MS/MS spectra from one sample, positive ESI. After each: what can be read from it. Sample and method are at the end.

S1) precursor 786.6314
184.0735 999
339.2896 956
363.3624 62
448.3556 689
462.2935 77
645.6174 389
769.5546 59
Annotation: Composition C45H89NO7P+; not identified further. Likely class: Glycerophospholipids. tR 8.6 min.
Peak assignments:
- 645.6174 = C43H81O3+
- 448.3556 = C24H51NO4P+
- 363.3624 = C25H47O+
- 339.2896 = C21H39O3+
- 184.0735 = C5H15NO4P+

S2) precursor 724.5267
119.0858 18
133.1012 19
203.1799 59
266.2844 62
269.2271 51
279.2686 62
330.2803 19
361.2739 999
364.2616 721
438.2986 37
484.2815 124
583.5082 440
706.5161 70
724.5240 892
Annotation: Lipid PE O-36:5 (C41H74NO7P, [M+H]+), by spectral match. Compound class: ether phosphatidylethanolamine. tR 6.6 min.
Peak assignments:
- 724.5240 = C41H75NO7P+ precursor
- 706.5161 = C41H73NO6P+ loss of H2O
- 583.5082 = C39H67O3+
- 484.2815 = C25H43NO6P+
- 438.2986 = C21H45NO6P+
- 364.2616 = C18H39NO4P+
- 361.2739 = C23H37O3+
- 330.2803 = C22H36NO+
- 279.2686 = C19H35O+
- 269.2271 = C20H29+
- 266.2844 = C18H36N+
- 203.1799 = C15H23+
- 133.1012 = C10H13+
- 119.0858 = C9H11+

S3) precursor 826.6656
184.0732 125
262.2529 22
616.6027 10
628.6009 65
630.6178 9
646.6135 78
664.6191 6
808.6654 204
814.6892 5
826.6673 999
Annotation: ether phosphatidylcholine; PC O-40:3; C48H92NO7P; [M+H]+. tR 7.8 min.
Peak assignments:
- 826.6673 = C48H93NO7P+ precursor
- 646.6135 = C42H80NO3+
- 630.6178 = C42H80NO2+
- 616.6027 = C41H78NO2+
- 262.2529 = C18H32N+
- 184.0732 = C5H15NO4P+

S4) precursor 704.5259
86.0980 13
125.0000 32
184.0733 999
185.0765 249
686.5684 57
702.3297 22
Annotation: Lipid: PC 30:1 (C38H74NO8P, [M+H]+). tR 5.7 min.
Peak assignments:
- 184.0733 = C5H15NO4P+

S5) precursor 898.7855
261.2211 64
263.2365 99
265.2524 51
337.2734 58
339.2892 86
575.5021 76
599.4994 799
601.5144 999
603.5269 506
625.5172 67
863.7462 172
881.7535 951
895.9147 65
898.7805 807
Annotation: Formula only (level 4): ion C57H104NO6+; adduct uncertain. tR 10.2 min.
Peak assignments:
- 898.7805 = C57H104NO6+ precursor
- 863.7462 = C57H99O5+ loss of H2O + NH3
- 625.5172 = C41H69O4+
- 603.5269 = C38H69NO4+•
- 575.5021 = C37H67O4+
- 339.2892 = C21H39O3+
- 337.2734 = C21H37O3+
- 265.2524 = C18H33O+
- 263.2365 = C18H31O+
- 261.2211 = C18H29O+

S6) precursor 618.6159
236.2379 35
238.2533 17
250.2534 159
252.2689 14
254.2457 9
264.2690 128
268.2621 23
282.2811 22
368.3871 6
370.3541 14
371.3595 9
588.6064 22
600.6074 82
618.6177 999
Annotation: Lipid: Cer 41:1;O2 (C41H81NO3, [M+H-H2O]+). tR 8.7 min.
Peak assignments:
- 618.6177 = C41H80NO2+ precursor
- 600.6074 = C41H78NO+ loss of H2O
- 588.6064 = C40H78NO+ loss of CH2O
- 282.2811 = C18H36NO+
- 264.2690 = C18H34N+
- 252.2689 = C17H34N+
- 250.2534 = C17H32N+
- 238.2533 = C16H32N+
- 236.2379 = C16H30N+

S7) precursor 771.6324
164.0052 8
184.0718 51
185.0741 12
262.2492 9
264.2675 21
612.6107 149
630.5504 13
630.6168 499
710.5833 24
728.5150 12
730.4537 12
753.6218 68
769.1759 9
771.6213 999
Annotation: Composition C44H88N2O6P+; not identified further. Likely class: Organic phosphoric acids and derivatives. tR 7.8 min.
Peak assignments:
- 710.5833 = C42H81NO5P+ loss of C2H7NO
- 630.6168 = C42H80NO2+
- 612.6107 = C42H78NO+

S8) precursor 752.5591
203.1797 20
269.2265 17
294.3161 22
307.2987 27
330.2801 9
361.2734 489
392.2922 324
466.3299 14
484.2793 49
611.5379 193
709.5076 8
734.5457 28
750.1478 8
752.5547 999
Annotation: [M+H]+ of PE O-38:5, C43H78NO7P; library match, given at the level the spectrum supports. Class: ether phosphatidylethanolamine. tR 7.3 min.
Peak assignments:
- 752.5547 = C43H79NO7P+ precursor
- 734.5457 = C43H77NO6P+ loss of H2O
- 466.3299 = C23H49NO6P+
- 392.2922 = C20H43NO4P+
- 361.2734 = C23H37O3+
- 330.2801 = C22H36NO+
- 307.2987 = C21H39O+
- 294.3161 = C20H40N+
- 269.2265 = C20H29+
- 203.1797 = C15H23+

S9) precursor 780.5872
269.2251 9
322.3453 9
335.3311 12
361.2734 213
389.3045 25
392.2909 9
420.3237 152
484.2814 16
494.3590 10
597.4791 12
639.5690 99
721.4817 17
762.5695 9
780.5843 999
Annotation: [M+H]+ of C45H82NO7P. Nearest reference: PE O-40:5; the fit is partial. (ether phosphatidylethanolamine). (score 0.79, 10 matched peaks). tR 7.8 min.
Peak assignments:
- 780.5843 = C45H83NO7P+ precursor
- 639.5690 = C43H75O3+
- 494.3590 = C25H53NO6P+
- 484.2814 = C25H43NO6P+
- 420.3237 = C22H47NO4P+
- 361.2734 = C23H37O3+
- 335.3311 = C23H43O+

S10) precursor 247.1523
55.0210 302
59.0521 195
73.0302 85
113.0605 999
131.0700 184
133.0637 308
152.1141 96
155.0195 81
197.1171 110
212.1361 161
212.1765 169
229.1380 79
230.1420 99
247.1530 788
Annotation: Likely formula C12H22O5 ([M+H]+, ion C12H23O5+). tR 0.5 min.
Peak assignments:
- 247.1530 = C12H23O5+ precursor
- 197.1171 = C11H17O3+ loss of CH6O2
- 131.0700 = C6H11O3+
- 113.0605 = C6H9O2+

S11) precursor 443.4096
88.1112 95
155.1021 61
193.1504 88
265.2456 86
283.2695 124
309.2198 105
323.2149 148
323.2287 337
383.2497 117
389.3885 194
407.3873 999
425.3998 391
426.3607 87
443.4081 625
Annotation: Composition C27H55O4+; not identified further. tR 3.0 min.
Peak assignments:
- 443.4081 = C27H55O4+ precursor
- 425.3998 = C27H53O3+ loss of H2O
- 407.3873 = C27H51O2+ loss of 2 H2O

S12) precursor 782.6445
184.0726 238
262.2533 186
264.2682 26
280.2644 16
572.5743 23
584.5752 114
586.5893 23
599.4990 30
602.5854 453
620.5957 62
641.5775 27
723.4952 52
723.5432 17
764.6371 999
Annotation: Likely formula C46H87NO8 ([M+H]+, ion C46H88NO8+). Likely class: Sphingolipids. tR 7.4 min.
Peak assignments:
- 764.6371 = C46H86NO7+ loss of H2O
- 620.5957 = C40H78NO3+
- 602.5854 = C40H76NO2+
- 262.2533 = C18H32N+
- 184.0726 = C9H12O4+•

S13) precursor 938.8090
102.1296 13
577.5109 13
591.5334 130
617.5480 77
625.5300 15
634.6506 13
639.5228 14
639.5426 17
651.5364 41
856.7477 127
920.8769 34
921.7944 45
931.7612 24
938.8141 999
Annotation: Ion formula probably C60H108NO6+. tR 10.5 min.
Peak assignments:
- 938.8141 = C60H108NO6+ precursor
- 921.7944 = C60H105O6+ loss of NH3
- 651.5364 = C43H71O4+
- 639.5228 = C41H69NO4+•
- 634.6506 = C42H84NO2+
- 617.5480 = C40H73O4+
- 591.5334 = C38H71O4+
- 577.5109 = C36H67NO4+•

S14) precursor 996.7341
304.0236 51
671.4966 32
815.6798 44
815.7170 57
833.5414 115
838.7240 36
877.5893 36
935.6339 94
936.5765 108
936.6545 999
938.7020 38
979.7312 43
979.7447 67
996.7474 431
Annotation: [M+Na]+ of Hex2Cer 42:1;O2, C54H103NO13. Another ion of the same compound would help confirm this. tR 8.1 min.
Peak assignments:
- 815.7170 = C52H95O6+

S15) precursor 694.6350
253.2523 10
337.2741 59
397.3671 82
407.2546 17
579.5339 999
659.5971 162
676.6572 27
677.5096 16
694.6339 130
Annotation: Likely formula C43H80O5 ([M+NH4]+, ion C43H84NO5+). Likely class: Glycerolipids. tR 9.0 min.
Peak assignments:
- 694.6339 = C43H84NO5+ precursor
- 659.5971 = C43H79O4+ loss of H2O + NH3
- 579.5339 = C37H71O4+
- 397.3671 = C25H49O3+
- 337.2741 = C21H37O3+

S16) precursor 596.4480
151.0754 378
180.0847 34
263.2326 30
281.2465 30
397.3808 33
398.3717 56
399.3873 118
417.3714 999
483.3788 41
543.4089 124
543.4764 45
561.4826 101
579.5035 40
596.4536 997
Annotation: Likely formula C34H58O7 ([M+NH4]+, ion C34H62NO7+). Likely class: Prenol lipids. tR 4.7 min.
Peak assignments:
- 596.4536 = C34H62NO7+ precursor
- 417.3714 = C28H49O2+
- 399.3873 = C28H49N+•
- 151.0754 = C9H11O2+
Chance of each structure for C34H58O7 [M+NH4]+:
- Cc1c(OC2OC(CO)C(O)C(O)C2O)cc2c(c1C)OC(C)(CCCC(C)CCCC(C)CCCC(C)C)CC2 (in silico), p=8%
- Cc1c(C)c2c(c(C3OC(CO)C(O)C(O)C3O)c1O)CCC(C)(CCCC(C)CCCC(C)CCCC(C)C)O2, p=5%
- none of these, p=87%

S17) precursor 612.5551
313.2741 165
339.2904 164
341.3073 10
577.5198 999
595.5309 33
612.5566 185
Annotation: Likely formula C37H70O5 ([M+NH4]+, ion C37H74NO5+). Likely class: Glycerolipids. tR 8.0 min.
Peak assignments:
- 612.5566 = C37H74NO5+ precursor
- 577.5198 = C37H69O4+ loss of H2O + NH3
- 339.2904 = C21H39O3+
- 313.2741 = C19H37O3+

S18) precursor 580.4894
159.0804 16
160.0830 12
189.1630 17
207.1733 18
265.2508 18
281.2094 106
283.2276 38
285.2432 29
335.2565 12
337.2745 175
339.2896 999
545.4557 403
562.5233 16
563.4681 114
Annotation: Ion formula probably C35H66NO5+. tR 6.7 min.
Peak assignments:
- 563.4681 = C35H63O5+ loss of NH3
- 545.4557 = C35H61O4+ loss of H2O + NH3
- 339.2896 = C21H39O3+
- 337.2745 = C21H37O3+

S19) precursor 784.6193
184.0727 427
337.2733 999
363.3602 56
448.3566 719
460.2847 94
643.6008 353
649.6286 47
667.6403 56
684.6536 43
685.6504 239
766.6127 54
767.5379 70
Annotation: Composition C45H87NO7P+; not identified further. Likely class: Glycerophospholipids. tR 8.3 min.
Peak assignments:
- 766.6127 = C45H85NO6P+ loss of H2O
- 643.6008 = C43H79O3+
- 460.2847 = C23H43NO6P+
- 448.3566 = C24H51NO4P+
- 337.2733 = C21H37O3+
- 184.0727 = C5H15NO4P+

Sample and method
Species: Homo sapiens
Material: plasma
Clinical group: scleroderma, low risk of PAH
Treatment: peak exercise
Method: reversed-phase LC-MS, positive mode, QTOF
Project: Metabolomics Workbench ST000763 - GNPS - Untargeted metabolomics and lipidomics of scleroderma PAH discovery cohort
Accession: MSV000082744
